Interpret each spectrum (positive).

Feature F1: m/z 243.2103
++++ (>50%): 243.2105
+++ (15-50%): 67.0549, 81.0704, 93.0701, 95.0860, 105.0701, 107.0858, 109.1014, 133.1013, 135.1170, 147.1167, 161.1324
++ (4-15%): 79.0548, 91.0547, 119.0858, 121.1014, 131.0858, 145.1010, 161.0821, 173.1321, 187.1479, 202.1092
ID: Ion formula C18H27+; adduct and structure open. Eluted at 3.7 min.
Peak assignments: 67.0549 C5H7+; 79.0548 C6H7+; 81.0704 C6H9+; 91.0547 C7H7+; 93.0701 C7H9+; 95.0860 C7H11+; 105.0701 C8H9+; 107.0858 C8H11+; 109.1014 C8H13+; 119.0858 C9H11+; 121.1014 C9H13+; 131.0858 C10H11+; 133.1013 C10H13+; 135.1170 C10H15+; 145.1010 C11H13+ (loss of C7H14); 147.1167 C11H15+ (loss of C7H12); 161.1324 C12H17+ (loss of C6H10); 173.1321 C13H17+ (loss of C5H10); 187.1479 C14H19+ (loss of C4H8); 243.2105 precursor

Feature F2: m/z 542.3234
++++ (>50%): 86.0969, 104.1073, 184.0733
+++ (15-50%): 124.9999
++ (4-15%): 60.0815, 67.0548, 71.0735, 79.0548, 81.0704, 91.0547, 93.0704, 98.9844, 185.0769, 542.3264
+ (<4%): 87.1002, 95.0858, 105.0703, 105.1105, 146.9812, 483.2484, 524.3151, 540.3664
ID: Ion formula C28H49NO7P+; adduct and structure open. Likely class: Glycerophospholipids. Eluted at 2.8 min.
Peak assignments: 60.0815 C3H10N+; 67.0548 C5H7+; 79.0548 C6H7+; 81.0704 C6H9+; 86.0969 C5H12N+; 91.0547 C7H7+; 93.0704 C7H9+; 98.9844 H4O4P+; 104.1073 C5H14NO+; 124.9999 C2H6O4P+; 184.0733 C5H15NO4P+; 542.3264 precursor

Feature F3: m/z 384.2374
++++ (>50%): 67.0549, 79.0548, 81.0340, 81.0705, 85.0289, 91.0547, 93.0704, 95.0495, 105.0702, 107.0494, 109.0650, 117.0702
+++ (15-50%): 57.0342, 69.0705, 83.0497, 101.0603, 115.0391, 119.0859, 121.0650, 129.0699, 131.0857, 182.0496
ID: Ion formula C20H34NO6+; adduct and structure open. Eluted at 2.5 min.
Peak assignments: 57.0342 C3H5O+; 67.0549 C5H7+; 69.0705 C5H9+; 79.0548 C6H7+; 81.0340 C5H5O+; 81.0705 C6H9+; 83.0497 C5H7O+; 85.0289 C4H5O2+; 91.0547 C7H7+; 93.0704 C7H9+; 95.0495 C6H7O+; 101.0603 C5H9O2+; 105.0702 C8H9+; 107.0494 C7H7O+; 109.0650 C7H9O+; 115.0391 C5H7O3+; 117.0702 C9H9+; 119.0859 C9H11+; 121.0650 C8H9O+; 129.0699 C10H9+; 131.0857 C10H11+

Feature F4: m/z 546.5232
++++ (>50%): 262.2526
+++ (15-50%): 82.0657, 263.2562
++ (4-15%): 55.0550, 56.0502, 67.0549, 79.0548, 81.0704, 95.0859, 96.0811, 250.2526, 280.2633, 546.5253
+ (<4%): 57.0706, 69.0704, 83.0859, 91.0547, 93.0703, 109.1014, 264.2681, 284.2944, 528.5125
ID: Ion formula C36H68NO2+; adduct and structure open. Eluted at 4.0 min.
Peak assignments: 55.0550 C4H7+; 56.0502 C3H6N+; 67.0549 C5H7+; 79.0548 C6H7+; 81.0704 C6H9+; 82.0657 C5H8N+; 95.0859 C7H11+; 96.0811 C6H10N+; 250.2526 C17H32N+; 262.2526 C18H32N+; 280.2633 C18H34NO+; 546.5253 precursor

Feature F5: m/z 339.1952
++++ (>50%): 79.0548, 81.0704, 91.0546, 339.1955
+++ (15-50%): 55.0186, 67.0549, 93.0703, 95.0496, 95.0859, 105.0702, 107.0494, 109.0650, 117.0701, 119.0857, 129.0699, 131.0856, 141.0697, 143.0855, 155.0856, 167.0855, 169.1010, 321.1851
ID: Level 4: C22H27O3+. Eluted at 2.5 min.
Peak assignments: 55.0186 C3H3O+; 67.0549 C5H7+; 79.0548 C6H7+; 81.0704 C6H9+; 91.0546 C7H7+; 93.0703 C7H9+; 95.0496 C6H7O+; 95.0859 C7H11+; 105.0702 C8H9+; 107.0494 C7H7O+; 109.0650 C7H9O+; 117.0701 C9H9+; 119.0857 C9H11+; 129.0699 C10H9+; 131.0856 C10H11+; 141.0697 C11H9+; 143.0855 C11H11+; 155.0856 C12H11+; 167.0855 C13H11+; 169.1010 C13H13+; 321.1851 C22H25O2+ (loss of H2O); 339.1955 precursor

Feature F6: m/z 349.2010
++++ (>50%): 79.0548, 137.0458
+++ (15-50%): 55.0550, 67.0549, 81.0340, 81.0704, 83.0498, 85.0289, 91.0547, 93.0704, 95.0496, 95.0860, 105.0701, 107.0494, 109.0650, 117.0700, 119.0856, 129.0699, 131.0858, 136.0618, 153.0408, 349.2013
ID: Ion formula C20H29O5+; adduct and structure open. Eluted at 2.4 min.
Peak assignments: 55.0550 C4H7+; 67.0549 C5H7+; 79.0548 C6H7+; 81.0340 C5H5O+; 81.0704 C6H9+; 83.0498 C5H7O+; 85.0289 C4H5O2+; 91.0547 C7H7+; 93.0704 C7H9+; 95.0496 C6H7O+; 95.0860 C7H11+; 105.0701 C8H9+; 107.0494 C7H7O+; 109.0650 C7H9O+; 117.0700 C9H9+; 119.0856 C9H11+; 129.0699 C10H9+; 131.0858 C10H11+; 137.0458 C4H9O5+; 349.2013 precursor

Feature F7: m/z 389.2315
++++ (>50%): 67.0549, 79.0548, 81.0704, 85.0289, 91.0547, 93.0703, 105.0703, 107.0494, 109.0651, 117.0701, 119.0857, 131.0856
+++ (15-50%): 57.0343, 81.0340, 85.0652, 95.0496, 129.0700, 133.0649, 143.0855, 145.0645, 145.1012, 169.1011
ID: Ion C23H33O5+, likely [M+H]+ of C23H32O5; structure open. Eluted at 2.6 min.
Peak assignments: 57.0343 C3H5O+; 67.0549 C5H7+; 79.0548 C6H7+; 81.0340 C5H5O+; 81.0704 C6H9+; 85.0289 C4H5O2+; 85.0652 C5H9O+; 91.0547 C7H7+; 93.0703 C7H9+; 95.0496 C6H7O+; 105.0703 C8H9+; 107.0494 C7H7O+; 109.0651 C7H9O+; 117.0701 C9H9+; 119.0857 C9H11+; 129.0700 C10H9+; 131.0856 C10H11+; 133.0649 C9H9O+; 143.0855 C11H11+; 145.0645 C10H9O+; 145.1012 C11H13+; 169.1011 C13H13+

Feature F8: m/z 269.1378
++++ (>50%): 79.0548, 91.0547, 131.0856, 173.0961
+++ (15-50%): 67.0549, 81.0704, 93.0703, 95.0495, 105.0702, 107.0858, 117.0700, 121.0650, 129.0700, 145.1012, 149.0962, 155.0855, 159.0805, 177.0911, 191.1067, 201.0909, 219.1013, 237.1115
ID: Ion C14H21O5+, likely [M+H]+ of C14H20O5; structure open. Eluted at 2.6 min.
Peak assignments: 67.0549 C5H7+; 79.0548 C6H7+; 81.0704 C6H9+; 91.0547 C7H7+; 93.0703 C7H9+; 95.0495 C6H7O+; 105.0702 C8H9+; 107.0858 C8H11+; 117.0700 C9H9+; 121.0650 C8H9O+; 129.0700 C10H9+; 131.0856 C10H11+; 145.1012 C11H13+; 149.0962 C10H13O+; 155.0855 C12H11+; 159.0805 C11H11O+; 173.0961 C12H13O+ (loss of C2H8O4); 177.0911 C11H13O2+ (loss of C3H8O3); 191.1067 C12H15O2+ (loss of C2H6O3); 201.0909 C13H13O2+ (loss of CH8O3); 219.1013 C13H15O3+ (loss of CH6O2); 237.1115 C13H17O4+ (loss of CH4O)

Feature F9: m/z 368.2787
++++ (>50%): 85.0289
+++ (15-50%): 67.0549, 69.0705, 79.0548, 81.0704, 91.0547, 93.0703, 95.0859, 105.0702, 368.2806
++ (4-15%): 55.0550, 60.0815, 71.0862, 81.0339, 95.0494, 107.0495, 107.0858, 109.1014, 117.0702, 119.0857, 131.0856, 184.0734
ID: Ion formula C21H38NO4+; adduct and structure open. Eluted at 2.7 min.
Peak assignments: 55.0550 C4H7+; 60.0815 C3H10N+; 67.0549 C5H7+; 69.0705 C5H9+; 71.0862 C5H11+; 79.0548 C6H7+; 81.0339 C5H5O+; 81.0704 C6H9+; 85.0289 C4H5O2+; 91.0547 C7H7+; 93.0703 C7H9+; 95.0494 C6H7O+; 95.0859 C7H11+; 105.0702 C8H9+; 107.0495 C7H7O+; 107.0858 C8H11+; 109.1014 C8H13+; 117.0702 C9H9+; 119.0857 C9H11+; 131.0856 C10H11+; 184.0734 C9H12O4+•; 368.2806 precursor

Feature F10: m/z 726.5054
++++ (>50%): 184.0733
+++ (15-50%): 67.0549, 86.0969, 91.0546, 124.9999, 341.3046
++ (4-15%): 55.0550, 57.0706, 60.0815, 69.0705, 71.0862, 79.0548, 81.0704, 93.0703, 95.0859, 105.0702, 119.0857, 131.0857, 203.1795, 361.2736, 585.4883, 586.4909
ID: Ion formula C40H73NO8P+; adduct and structure open. Likely class: Glycerophospholipids. Eluted at 3.4 min.
Peak assignments: 55.0550 C4H7+; 57.0706 C4H9+; 60.0815 C3H10N+; 67.0549 C5H7+; 69.0705 C5H9+; 71.0862 C5H11+; 79.0548 C6H7+; 81.0704 C6H9+; 86.0969 C5H12N+; 91.0546 C7H7+; 93.0703 C7H9+; 95.0859 C7H11+; 105.0702 C8H9+; 119.0857 C9H11+; 124.9999 C2H6O4P+; 131.0857 C10H11+; 184.0733 C5H15NO4P+; 203.1795 C15H23+; 341.3046 C21H41O3+; 361.2736 C23H37O3+; 585.4883 C38H65O4+

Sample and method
Species: Mus musculus
Mass spectrometer: Q Exactive
Method: C8 column, positive mode, Q Exactive
Extract: methanol-water (1:1)
Latitude and longitude as deposited: 35.19 N, 97.44 W
Material: heart slices
Study: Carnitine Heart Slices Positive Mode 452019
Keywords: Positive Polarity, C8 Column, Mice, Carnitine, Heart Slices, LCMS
